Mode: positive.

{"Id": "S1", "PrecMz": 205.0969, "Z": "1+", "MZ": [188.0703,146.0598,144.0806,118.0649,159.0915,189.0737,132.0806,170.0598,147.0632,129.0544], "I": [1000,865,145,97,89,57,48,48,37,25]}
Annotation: Main product ions: 188.0703 C11H10NO2+, 146.0598 C9H8NO+. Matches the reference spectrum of Tryptophan. Formula C11H12N2O2, ion [M+H]+, structure C(N)(Cc1c[nH]c2ccccc12)C(=O)O. Could also be O=C(O)CNCc1c[nH]c2ccccc12. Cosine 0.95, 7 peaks. Eluted at 0.9 min.

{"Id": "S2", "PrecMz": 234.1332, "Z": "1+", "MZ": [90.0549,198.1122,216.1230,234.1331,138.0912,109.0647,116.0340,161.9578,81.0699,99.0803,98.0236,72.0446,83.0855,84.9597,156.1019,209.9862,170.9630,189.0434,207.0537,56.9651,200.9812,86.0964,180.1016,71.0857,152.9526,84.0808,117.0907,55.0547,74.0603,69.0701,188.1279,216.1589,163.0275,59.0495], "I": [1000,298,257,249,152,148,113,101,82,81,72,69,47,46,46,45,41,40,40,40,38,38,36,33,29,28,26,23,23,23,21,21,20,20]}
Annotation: Ion C10H20NO5+, likely [M+H]+ of C10H19NO5; structure open. Eluted at 1.0 min.
Structure candidates for C10H19NO5 [M+H]+, most likely first: 0.20 CC(O)C(C)(C)C(O)C(=O)NCCC(=O)O | 0.10 CCC(C)(CO)C(O)C(=O)NCCC(=O)O (in silico) | 0.03 CC(C)(CCO)C(O)C(=O)NCCC(=O)O | 0.67 not listed

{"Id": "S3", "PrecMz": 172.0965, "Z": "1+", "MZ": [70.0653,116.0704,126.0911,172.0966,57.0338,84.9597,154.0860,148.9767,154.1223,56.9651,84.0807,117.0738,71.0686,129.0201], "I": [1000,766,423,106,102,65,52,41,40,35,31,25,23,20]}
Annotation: Ion C8H14NO3+, likely [M+H]+ of C8H13NO3; structure open. Eluted at 0.9 min.
Structure candidates for C8H13NO3 [M+H]+, most likely first: 0.33 1-propanoylproline, CCC(=O)N1CCCC1C(=O)O | 0.67 not listed

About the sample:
Sample origin: Homo sapiens
MS platform: Q Exactive
Study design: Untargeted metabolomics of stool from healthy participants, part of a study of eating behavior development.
Extract: ethanol-water (9:1)
Method: C18 RP-UHPLC, Q Exactive, positive mode
Clinical group: healthy
Material: stool
Data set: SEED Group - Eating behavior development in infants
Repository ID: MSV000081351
